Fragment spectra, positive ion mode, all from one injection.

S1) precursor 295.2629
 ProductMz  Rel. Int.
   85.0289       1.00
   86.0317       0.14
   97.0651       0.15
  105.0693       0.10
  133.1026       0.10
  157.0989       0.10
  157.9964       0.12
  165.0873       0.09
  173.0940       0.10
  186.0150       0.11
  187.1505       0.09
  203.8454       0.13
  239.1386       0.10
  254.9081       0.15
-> Composition C19H35O2+; not identified further. Estimated probability 0.91. Observed at 6.8 min.
Assigned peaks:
  85.0289: C4H5O2+
  97.0651: C6H9O+
  105.0693: C8H9+

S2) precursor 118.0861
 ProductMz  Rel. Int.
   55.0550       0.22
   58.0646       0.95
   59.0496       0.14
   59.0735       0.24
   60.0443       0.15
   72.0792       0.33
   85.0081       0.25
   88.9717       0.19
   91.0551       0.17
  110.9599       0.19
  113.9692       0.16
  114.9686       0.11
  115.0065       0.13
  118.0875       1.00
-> Composition C5H12NO2+; not identified further. Estimated probability 1.00. Observed at 6.9 min.
Assigned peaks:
  55.0550: C4H7+ (CH5NO2 lost)
  58.0646: C3H8N+ (C2H4O2 lost)
  59.0496: C3H7O+ (C2H5NO lost)
  60.0443: C2H6NO+ (C3H6O lost)
  118.0875: C5H12NO2+ (precursor)

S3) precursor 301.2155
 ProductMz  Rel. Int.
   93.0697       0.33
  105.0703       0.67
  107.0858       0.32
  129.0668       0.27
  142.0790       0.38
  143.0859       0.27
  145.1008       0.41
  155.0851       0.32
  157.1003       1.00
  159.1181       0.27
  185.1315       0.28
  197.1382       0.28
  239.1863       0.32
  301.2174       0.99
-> Composition C20H29O2+; not identified further. Estimated probability 0.99. Observed at 6.9 min.
Assigned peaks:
  93.0697: C7H9+
  105.0703: C8H9+
  107.0858: C8H11+
  143.0859: C11H11+
  145.1008: C11H13+
  155.0851: C12H11+
  157.1003: C12H13+
  185.1315: C14H17+
  301.2174: C20H29O2+ (precursor)

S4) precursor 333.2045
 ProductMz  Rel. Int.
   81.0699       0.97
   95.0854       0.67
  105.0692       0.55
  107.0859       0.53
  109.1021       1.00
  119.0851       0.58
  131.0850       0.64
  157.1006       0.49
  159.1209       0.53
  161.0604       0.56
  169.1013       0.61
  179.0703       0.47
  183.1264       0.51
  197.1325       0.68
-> Ion C20H29O4+, likely [M+H]+ of C20H28O4; structure open. Estimated probability 0.93. Observed at 6.9 min.
Assigned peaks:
  81.0699: C6H9+
  95.0854: C7H11+
  105.0692: C8H9+
  107.0859: C8H11+
  109.1021: C8H13+
  119.0851: C9H11+
  131.0850: C10H11+
  157.1006: C12H13+
  161.0604: C10H9O2+
  169.1013: C13H13+
  179.0703: C10H11O3+
  197.1325: C15H17+

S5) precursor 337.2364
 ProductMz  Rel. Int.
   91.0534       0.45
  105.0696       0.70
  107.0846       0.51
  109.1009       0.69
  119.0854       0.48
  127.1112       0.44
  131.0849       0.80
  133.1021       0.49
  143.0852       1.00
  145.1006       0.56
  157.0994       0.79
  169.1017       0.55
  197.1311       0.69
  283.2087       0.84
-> Composition C20H33O4+; not identified further. This ion alone may not settle the call. Estimated probability 0.97. Observed at 7.1 min.
Assigned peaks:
  91.0534: C7H7+
  105.0696: C8H9+
  107.0846: C8H11+
  109.1009: C8H13+
  119.0854: C9H11+
  127.1112: C8H15O+
  131.0849: C10H11+
  133.1021: C10H13+
  143.0852: C11H11+
  145.1006: C11H13+
  169.1017: C13H13+

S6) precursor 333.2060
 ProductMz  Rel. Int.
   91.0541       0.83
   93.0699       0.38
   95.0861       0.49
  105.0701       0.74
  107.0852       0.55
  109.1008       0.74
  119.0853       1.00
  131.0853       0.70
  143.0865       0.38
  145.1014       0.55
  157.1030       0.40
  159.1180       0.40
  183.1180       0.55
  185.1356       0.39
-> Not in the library, but it fragments like 9-hydroxy-1,4a-dimethyl-7-propan-2-yl-2,3,4,9,10,10a-hexahydrophenanthrene-1-carboxylic acid (CC(C)c1ccc2c(c1)C(O)CC1C(C)(C(=O)O)CCCC21C) offset by +15.9949 = +O. 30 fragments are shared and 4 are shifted. Formula C20H28O4, [M+H]+. The scaffold is a hypothesis. Observed at 7.2 min.
Assigned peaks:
  91.0541: C7H7+
  93.0699: C7H9+
  95.0861: C7H11+
  105.0701: C8H9+
  107.0852: C8H11+
  109.1008: C8H13+
  119.0853: C9H11+
  131.0853: C10H11+
  143.0865: C11H11+
  145.1014: C11H13+

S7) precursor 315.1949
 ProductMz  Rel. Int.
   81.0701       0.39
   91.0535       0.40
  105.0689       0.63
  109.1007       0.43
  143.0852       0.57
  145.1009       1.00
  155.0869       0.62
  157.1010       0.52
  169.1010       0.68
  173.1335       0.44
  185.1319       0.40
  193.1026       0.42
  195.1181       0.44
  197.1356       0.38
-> Composition C20H27O3+; not identified further. Estimated probability 1.00. Observed at 7.2 min.
Assigned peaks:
  81.0701: C6H9+
  91.0535: C7H7+
  105.0689: C8H9+
  109.1007: C8H13+
  143.0852: C11H11+
  145.1009: C11H13+
  157.1010: C12H13+
  169.1010: C13H13+
  185.1319: C14H17+

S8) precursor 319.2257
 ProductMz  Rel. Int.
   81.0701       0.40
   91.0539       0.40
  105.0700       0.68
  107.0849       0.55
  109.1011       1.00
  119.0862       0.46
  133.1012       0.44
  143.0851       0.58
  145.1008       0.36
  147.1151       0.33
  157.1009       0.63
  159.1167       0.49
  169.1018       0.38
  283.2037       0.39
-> Ion C20H31O3+, likely [M+H]+ of C20H30O3; structure open. Estimated probability 0.84. Observed at 7.2 min.
Assigned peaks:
  81.0701: C6H9+
  91.0539: C7H7+
  105.0700: C8H9+
  107.0849: C8H11+
  109.1011: C8H13+
  119.0862: C9H11+
  133.1012: C10H13+
  143.0851: C11H11+
  145.1008: C11H13+
  157.1009: C12H13+
  159.1167: C12H15+
  169.1018: C13H13+

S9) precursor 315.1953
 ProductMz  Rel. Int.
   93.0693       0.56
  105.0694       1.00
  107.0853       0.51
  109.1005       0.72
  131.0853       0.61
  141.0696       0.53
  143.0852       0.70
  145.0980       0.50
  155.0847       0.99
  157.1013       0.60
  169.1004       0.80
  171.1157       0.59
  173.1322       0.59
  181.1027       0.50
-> Composition C20H27O3+; not identified further. Estimated probability 0.99. Observed at 7.3 min.
Assigned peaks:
  93.0693: C7H9+
  105.0694: C8H9+
  107.0853: C8H11+
  109.1005: C8H13+
  131.0853: C10H11+
  141.0696: C11H9+
  143.0852: C11H11+
  155.0847: C12H11+
  157.1013: C12H13+
  169.1004: C13H13+
  173.1322: C13H17+

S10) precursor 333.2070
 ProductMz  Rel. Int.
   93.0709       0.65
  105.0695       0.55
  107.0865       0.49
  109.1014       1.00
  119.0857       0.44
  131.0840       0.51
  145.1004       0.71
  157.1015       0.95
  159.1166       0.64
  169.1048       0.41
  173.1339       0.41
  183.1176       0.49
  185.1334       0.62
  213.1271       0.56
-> Best ion formula, uncertain: C20H29O4+. Estimated probability 0.80. Observed at 7.4 min.
Assigned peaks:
  105.0695: C8H9+
  109.1014: C8H13+
  119.0857: C9H11+
  145.1004: C11H13+
  157.1015: C12H13+
  159.1166: C12H15+
  183.1176: C14H15+
  185.1334: C14H17+
  213.1271: C15H17O+

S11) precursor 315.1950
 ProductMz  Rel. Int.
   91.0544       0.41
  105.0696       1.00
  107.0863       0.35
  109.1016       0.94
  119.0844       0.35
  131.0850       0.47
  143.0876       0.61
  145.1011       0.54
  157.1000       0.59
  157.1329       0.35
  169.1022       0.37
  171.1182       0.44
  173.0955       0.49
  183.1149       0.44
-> Composition C20H27O3+; not identified further. Estimated probability 1.00. Observed at 7.5 min.
Assigned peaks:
  91.0544: C7H7+
  105.0696: C8H9+
  107.0863: C8H11+
  109.1016: C8H13+
  131.0850: C10H11+
  145.1011: C11H13+
  173.0955: C12H13O+

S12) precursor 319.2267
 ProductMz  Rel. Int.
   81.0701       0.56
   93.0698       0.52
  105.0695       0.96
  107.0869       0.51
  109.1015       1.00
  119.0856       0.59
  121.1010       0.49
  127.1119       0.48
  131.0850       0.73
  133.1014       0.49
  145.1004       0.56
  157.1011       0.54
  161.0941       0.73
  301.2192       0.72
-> Composition C20H31O3+; not identified further. Estimated probability 1.00. Observed at 7.5 min.
Assigned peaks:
  81.0701: C6H9+
  93.0698: C7H9+
  105.0695: C8H9+
  109.1015: C8H13+
  119.0856: C9H11+
  121.1010: C9H13+
  127.1119: C8H15O+
  131.0850: C10H11+
  133.1014: C10H13+
  145.1004: C11H13+
  157.1011: C12H13+

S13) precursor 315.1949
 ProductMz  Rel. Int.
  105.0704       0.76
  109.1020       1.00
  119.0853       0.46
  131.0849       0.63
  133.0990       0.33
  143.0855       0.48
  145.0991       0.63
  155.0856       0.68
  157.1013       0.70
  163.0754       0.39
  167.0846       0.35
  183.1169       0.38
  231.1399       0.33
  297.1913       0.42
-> Composition C20H27O3+; not identified further. Estimated probability 1.00. Observed at 7.5 min.
Assigned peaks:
  105.0704: C8H9+
  109.1020: C8H13+
  119.0853: C9H11+
  131.0849: C10H11+
  143.0855: C11H11+
  155.0856: C12H11+
  157.1013: C12H13+
  163.0754: C10H11O2+
  167.0846: C13H11+
  183.1169: C14H15+

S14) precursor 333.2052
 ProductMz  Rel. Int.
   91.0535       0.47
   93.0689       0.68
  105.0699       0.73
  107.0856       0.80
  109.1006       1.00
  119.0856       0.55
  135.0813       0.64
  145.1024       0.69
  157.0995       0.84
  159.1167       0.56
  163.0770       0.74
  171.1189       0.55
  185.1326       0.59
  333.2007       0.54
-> Composition C20H29O4+; not identified further. Estimated probability 1.00. Observed at 7.6 min.
Assigned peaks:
  91.0535: C7H7+
  93.0689: C7H9+
  105.0699: C8H9+
  107.0856: C8H11+
  109.1006: C8H13+
  119.0856: C9H11+
  135.0813: C9H11O+
  159.1167: C12H15+
  185.1326: C14H17+

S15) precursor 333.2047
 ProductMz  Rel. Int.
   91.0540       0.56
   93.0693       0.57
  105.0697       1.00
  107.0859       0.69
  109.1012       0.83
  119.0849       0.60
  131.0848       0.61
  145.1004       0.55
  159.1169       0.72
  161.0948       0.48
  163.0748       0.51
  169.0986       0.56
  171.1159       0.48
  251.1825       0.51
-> Ion C20H29O4+, likely [M+H]+ of C20H28O4; structure open. Estimated probability 0.84. Observed at 7.6 min.
Assigned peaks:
  91.0540: C7H7+
  93.0693: C7H9+
  105.0697: C8H9+
  107.0859: C8H11+
  109.1012: C8H13+
  119.0849: C9H11+
  131.0848: C10H11+
  145.1004: C11H13+
  159.1169: C12H15+
  163.0748: C10H11O2+
  171.1159: C13H15+

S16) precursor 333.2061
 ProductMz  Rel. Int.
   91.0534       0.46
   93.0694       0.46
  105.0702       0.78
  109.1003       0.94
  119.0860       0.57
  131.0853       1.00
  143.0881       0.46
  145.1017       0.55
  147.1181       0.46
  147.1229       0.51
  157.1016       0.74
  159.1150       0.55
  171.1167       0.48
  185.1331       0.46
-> Composition C20H29O4+; not identified further. Estimated probability 1.00. Observed at 7.7 min.
Assigned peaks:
  91.0534: C7H7+
  93.0694: C7H9+
  105.0702: C8H9+
  109.1003: C8H13+
  119.0860: C9H11+
  131.0853: C10H11+
  145.1017: C11H13+
  157.1016: C12H13+
  171.1167: C13H15+
  185.1331: C14H17+

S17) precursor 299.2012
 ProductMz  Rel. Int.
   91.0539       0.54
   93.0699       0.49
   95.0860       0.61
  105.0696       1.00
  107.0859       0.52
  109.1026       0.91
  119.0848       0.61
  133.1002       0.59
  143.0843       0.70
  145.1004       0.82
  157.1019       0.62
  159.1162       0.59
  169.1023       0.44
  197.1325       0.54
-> Composition C20H27O2+; not identified further. Estimated probability 0.97. Observed at 7.7 min.
Assigned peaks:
  91.0539: C7H7+
  93.0699: C7H9+
  95.0860: C7H11+
  105.0696: C8H9+
  107.0859: C8H11+
  119.0848: C9H11+
  133.1002: C10H13+
  145.1004: C11H13+
  157.1019: C12H13+
  159.1162: C12H15+
  197.1325: C15H17+

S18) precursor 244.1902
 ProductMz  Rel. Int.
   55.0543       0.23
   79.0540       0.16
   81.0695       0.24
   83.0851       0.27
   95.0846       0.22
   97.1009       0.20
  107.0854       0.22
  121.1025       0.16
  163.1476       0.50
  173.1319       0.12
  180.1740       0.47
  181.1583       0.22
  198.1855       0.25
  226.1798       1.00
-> Composition C13H26NO3+; not identified further. Estimated probability 1.00. Observed at 7.8 min.
Assigned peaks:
  55.0543: C4H7+
  79.0540: C6H7+
  81.0695: C6H9+
  83.0851: C6H11+
  95.0846: C7H11+
  97.1009: C7H13+
  107.0854: C8H11+
  163.1476: C12H19+ (CH7NO3 lost)
  173.1319: C13H17+ (H9NO3 lost)
  180.1740: C12H22N+ (CH2O2 + H2O lost)
  181.1583: C12H21O+ (CH5NO2 lost)
  198.1855: C12H24NO+ (CH2O2 lost)
  226.1798: C13H24NO2+ (H2O lost)

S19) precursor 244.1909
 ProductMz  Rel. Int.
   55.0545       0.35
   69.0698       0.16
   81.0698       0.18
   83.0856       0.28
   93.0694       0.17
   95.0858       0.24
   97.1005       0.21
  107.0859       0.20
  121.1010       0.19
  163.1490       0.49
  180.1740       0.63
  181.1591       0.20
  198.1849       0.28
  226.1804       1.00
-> Composition C13H26NO3+; not identified further. Likely class: Fatty Acyls. Estimated probability 1.00. Observed at 7.8 min.
Assigned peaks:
  55.0545: C4H7+
  69.0698: C5H9+
  81.0698: C6H9+
  83.0856: C6H11+
  93.0694: C7H9+
  95.0858: C7H11+
  97.1005: C7H13+
  107.0859: C8H11+
  121.1010: C9H13+
  163.1490: C12H19+ (CH7NO3 lost)
  180.1740: C12H22N+ (CH2O2 + H2O lost)
  181.1591: C12H21O+ (CH5NO2 lost)
  198.1849: C12H24NO+ (CH2O2 lost)
  226.1804: C13H24NO2+ (H2O lost)

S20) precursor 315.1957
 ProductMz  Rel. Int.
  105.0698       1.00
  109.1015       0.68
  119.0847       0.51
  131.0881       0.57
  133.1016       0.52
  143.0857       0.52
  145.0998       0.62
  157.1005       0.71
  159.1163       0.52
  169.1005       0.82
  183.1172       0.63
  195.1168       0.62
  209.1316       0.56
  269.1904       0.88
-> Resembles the [M+H-H2O]+ spectrum of 7-hydroxy-1,4a-dimethyl-9-oxo-7-propan-2-yl-2,3,4,4b,5,6,10,10a-octahydrophenanthrene-1-carboxylic acid (CC(C)C1(O)C=C2C(=O)CC3C(C)(C(=O)O)CCCC3(C)C2CC1, m/z 317.2111); the precursor differs by -H2. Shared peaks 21, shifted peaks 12. That gives C20H27O3+. The scaffold is a hypothesis. Observed at 7.9 min.
Assigned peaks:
  105.0698: C8H9+
  109.1015: C8H13+
  119.0847: C9H11+
  133.1016: C10H13+
  143.0857: C11H11+
  157.1005: C12H13+
  159.1163: C12H15+
  169.1005: C13H13+
  183.1172: C14H15+
  195.1168: C15H15+
  209.1316: C16H17+
  269.1904: C19H25O+ (CH2O2 lost)

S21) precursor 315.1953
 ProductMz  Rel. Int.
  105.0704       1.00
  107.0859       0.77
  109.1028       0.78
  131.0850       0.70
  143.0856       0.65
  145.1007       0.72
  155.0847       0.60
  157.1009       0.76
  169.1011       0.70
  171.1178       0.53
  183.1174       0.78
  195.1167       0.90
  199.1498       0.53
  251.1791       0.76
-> Composition C20H27O3+; not identified further. Estimated probability 0.99. Observed at 7.9 min.
Assigned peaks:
  105.0704: C8H9+
  107.0859: C8H11+
  131.0850: C10H11+
  143.0856: C11H11+
  145.1007: C11H13+
  155.0847: C12H11+
  157.1009: C12H13+
  169.1011: C13H13+
  171.1178: C13H15+
  183.1174: C14H15+
  195.1167: C15H15+
  251.1791: C19H23+ (CH2O2 + H2O lost)

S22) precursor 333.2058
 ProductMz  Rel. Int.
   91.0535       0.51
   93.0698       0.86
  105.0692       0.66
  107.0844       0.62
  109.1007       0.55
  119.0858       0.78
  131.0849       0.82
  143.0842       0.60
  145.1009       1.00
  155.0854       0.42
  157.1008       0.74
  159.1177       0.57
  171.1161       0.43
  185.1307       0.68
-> Composition C20H29O4+; not identified further. Estimated probability 1.00. Observed at 8.0 min.
Assigned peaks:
  91.0535: C7H7+
  93.0698: C7H9+
  105.0692: C8H9+
  109.1007: C8H13+
  119.0858: C9H11+
  131.0849: C10H11+
  145.1009: C11H13+
  155.0854: C12H11+
  157.1008: C12H13+
  159.1177: C12H15+
  171.1161: C13H15+

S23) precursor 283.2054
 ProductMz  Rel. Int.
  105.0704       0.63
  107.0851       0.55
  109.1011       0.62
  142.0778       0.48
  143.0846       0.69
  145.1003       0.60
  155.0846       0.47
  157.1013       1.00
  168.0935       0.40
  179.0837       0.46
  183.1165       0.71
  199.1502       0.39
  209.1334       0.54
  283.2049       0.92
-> Composition C20H27O+; not identified further. Estimated probability 1.00. Observed at 8.0 min.
Assigned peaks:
  105.0704: C8H9+
  107.0851: C8H11+
  109.1011: C8H13+
  142.0778: C11H10+•
  143.0846: C11H11+
  145.1003: C11H13+
  155.0846: C12H11+
  157.1013: C12H13+
  168.0935: C13H12+•
  183.1165: C14H15+
  209.1334: C16H17+ (C4H10O lost)
  283.2049: C20H27O+ (precursor)

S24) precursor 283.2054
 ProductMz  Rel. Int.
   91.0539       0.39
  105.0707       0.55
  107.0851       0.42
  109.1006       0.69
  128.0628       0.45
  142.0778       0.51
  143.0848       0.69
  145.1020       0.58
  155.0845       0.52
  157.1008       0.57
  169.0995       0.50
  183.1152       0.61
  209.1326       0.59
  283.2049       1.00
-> Composition C20H27O+; not identified further. Estimated probability 1.00. Observed at 8.0 min.
Assigned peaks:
  91.0539: C7H7+
  105.0707: C8H9+
  107.0851: C8H11+
  109.1006: C8H13+
  128.0628: C10H8+•
  142.0778: C11H10+•
  143.0848: C11H11+
  145.1020: C11H13+
  155.0845: C12H11+
  157.1008: C12H13+
  209.1326: C16H17+ (C4H10O lost)
  283.2049: C20H27O+ (precursor)

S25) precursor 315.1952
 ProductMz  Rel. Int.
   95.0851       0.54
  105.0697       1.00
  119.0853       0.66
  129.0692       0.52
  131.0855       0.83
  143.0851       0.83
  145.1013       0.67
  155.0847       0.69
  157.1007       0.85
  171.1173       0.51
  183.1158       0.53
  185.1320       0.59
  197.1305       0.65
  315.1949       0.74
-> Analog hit: 7-hydroxy-1,4a-dimethyl-9-oxo-7-propan-2-yl-2,3,4,4b,5,6,10,10a-octahydrophenanthrene-1-carboxylic acid | CC(C)C1(O)C=C2C(=O)CC3C(C)(C(=O)O)CCCC3(C)C2CC1 | [M+H-H2O]+ | delta -2.0157 | -H2. 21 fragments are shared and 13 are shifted. Ion formula C20H27O3+. Treat the relationship as a lead only. Observed at 8.0 min.
Assigned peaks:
  95.0851: C7H11+
  105.0697: C8H9+
  119.0853: C9H11+
  129.0692: C10H9+
  131.0855: C10H11+
  143.0851: C11H11+
  145.1013: C11H13+
  155.0847: C12H11+
  157.1007: C12H13+
  171.1173: C13H15+
  183.1158: C14H15+
  185.1320: C14H17+
  315.1949: C20H27O3+ (precursor)

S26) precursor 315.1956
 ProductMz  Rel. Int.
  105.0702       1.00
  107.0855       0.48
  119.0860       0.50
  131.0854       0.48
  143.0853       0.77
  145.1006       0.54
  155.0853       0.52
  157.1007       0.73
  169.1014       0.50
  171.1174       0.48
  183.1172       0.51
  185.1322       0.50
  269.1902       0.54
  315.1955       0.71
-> Composition C20H27O3+; not identified further. Estimated probability 0.99. Observed at 8.1 min.
Assigned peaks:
  105.0702: C8H9+
  107.0855: C8H11+
  119.0860: C9H11+
  131.0854: C10H11+
  143.0853: C11H11+
  145.1006: C11H13+
  155.0853: C12H11+
  157.1007: C12H13+
  169.1014: C13H13+
  171.1174: C13H15+
  183.1172: C14H15+
  185.1322: C14H17+
  269.1902: C19H25O+ (CH2O2 lost)
  315.1955: C20H27O3+ (precursor)

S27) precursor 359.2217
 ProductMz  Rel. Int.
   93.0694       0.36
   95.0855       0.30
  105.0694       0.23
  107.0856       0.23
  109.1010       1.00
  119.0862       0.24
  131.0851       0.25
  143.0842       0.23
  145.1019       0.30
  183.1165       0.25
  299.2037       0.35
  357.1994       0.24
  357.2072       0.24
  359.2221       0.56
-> Composition C22H31O4+; not identified further. Estimated probability 1.00. Observed at 8.1 min.
Assigned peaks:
  93.0694: C7H9+
  95.0855: C7H11+
  105.0694: C8H9+
  107.0856: C8H11+
  109.1010: C8H13+
  119.0862: C9H11+
  131.0851: C10H11+
  145.1019: C11H13+
  183.1165: C14H15+
  359.2221: C22H31O4+ (precursor)

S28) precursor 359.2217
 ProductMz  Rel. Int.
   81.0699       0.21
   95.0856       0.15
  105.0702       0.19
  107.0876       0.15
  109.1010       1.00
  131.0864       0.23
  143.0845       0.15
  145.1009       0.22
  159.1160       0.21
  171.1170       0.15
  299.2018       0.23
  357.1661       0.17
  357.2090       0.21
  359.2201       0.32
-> Composition C22H31O4+; not identified further. Estimated probability 1.00. Observed at 8.1 min.
Assigned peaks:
  81.0699: C6H9+
  95.0856: C7H11+
  105.0702: C8H9+
  109.1010: C8H13+
  131.0864: C10H11+
  145.1009: C11H13+
  159.1160: C12H15+
  171.1170: C13H15+
  299.2018: C20H27O2+ (C2H4O2 lost)
  359.2201: C22H31O4+ (precursor)

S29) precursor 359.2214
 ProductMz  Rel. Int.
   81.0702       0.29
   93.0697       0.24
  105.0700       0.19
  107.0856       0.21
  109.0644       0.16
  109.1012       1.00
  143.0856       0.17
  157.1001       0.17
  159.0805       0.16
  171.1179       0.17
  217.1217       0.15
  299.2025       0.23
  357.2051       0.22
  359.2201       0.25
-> Composition C22H31O4+; not identified further. Estimated probability 1.00. Observed at 8.1 min.
Assigned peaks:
  81.0702: C6H9+
  93.0697: C7H9+
  105.0700: C8H9+
  107.0856: C8H11+
  109.0644: C7H9O+
  109.1012: C8H13+
  143.0856: C11H11+
  159.0805: C11H11O+
  217.1217: C14H17O2+
  359.2201: C22H31O4+ (precursor)

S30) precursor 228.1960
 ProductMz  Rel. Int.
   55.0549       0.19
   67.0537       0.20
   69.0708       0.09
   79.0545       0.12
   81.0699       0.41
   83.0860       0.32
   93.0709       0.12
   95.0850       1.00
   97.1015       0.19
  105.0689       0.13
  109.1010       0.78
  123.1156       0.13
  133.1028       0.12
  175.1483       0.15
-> Composition C13H26NO2+; not identified further. Likely class: Fatty Acyls. Estimated probability 1.00. Observed at 8.2 min.
Assigned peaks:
  55.0549: C4H7+
  67.0537: C5H7+
  69.0708: C5H9+
  79.0545: C6H7+
  81.0699: C6H9+
  83.0860: C6H11+
  95.0850: C7H11+
  97.1015: C7H13+
  105.0689: C8H9+
  109.1010: C8H13+
  175.1483: C13H19+ (2 H2O + NH3 lost)

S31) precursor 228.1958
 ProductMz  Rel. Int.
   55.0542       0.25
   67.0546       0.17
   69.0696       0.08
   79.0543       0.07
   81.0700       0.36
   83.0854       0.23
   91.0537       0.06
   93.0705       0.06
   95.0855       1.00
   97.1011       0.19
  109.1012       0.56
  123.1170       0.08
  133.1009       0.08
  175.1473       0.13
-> Composition C13H26NO2+; not identified further. Estimated probability 1.00. Observed at 8.2 min.
Assigned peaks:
  55.0542: C4H7+
  67.0546: C5H7+
  69.0696: C5H9+
  79.0543: C6H7+
  81.0700: C6H9+
  83.0854: C6H11+
  91.0537: C7H7+
  93.0705: C7H9+
  95.0855: C7H11+
  97.1011: C7H13+
  109.1012: C8H13+
  123.1170: C9H15+
  133.1009: C10H13+ (C3H13NO2 lost)
  175.1473: C13H19+ (2 H2O + NH3 lost)

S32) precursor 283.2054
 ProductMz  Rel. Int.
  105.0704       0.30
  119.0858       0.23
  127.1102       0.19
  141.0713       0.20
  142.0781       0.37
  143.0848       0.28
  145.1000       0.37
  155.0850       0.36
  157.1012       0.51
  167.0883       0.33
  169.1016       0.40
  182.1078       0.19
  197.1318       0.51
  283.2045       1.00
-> Composition C20H27O+; not identified further. Estimated probability 0.99. Observed at 8.2 min.
Assigned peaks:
  105.0704: C8H9+
  119.0858: C9H11+
  142.0781: C11H10+•
  143.0848: C11H11+
  155.0850: C12H11+
  157.1012: C12H13+
  169.1016: C13H13+
  197.1318: C15H17+ (C5H10O lost)
  283.2045: C20H27O+ (precursor)

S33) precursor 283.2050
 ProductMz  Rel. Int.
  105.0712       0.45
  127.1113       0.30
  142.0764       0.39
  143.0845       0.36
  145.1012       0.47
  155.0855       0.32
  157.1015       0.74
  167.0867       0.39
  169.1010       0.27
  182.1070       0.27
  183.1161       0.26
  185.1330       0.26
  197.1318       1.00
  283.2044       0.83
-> Composition C20H27O+; not identified further. Estimated probability 0.99. Observed at 8.3 min.
Assigned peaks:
  127.1113: C8H15O+
  145.1012: C11H13+
  155.0855: C12H11+
  157.1015: C12H13+
  169.1010: C13H13+
  183.1161: C14H15+
  185.1330: C14H17+ (C6H10O lost)
  197.1318: C15H17+ (C5H10O lost)
  283.2044: C20H27O+ (precursor)

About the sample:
Sample origin: Dictyotales
Mass spectrometer: UHPLC-ESI-MS qTof
Preparation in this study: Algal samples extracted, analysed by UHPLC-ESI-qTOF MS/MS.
Title: Dictyotales metabolomes and phylogeny project
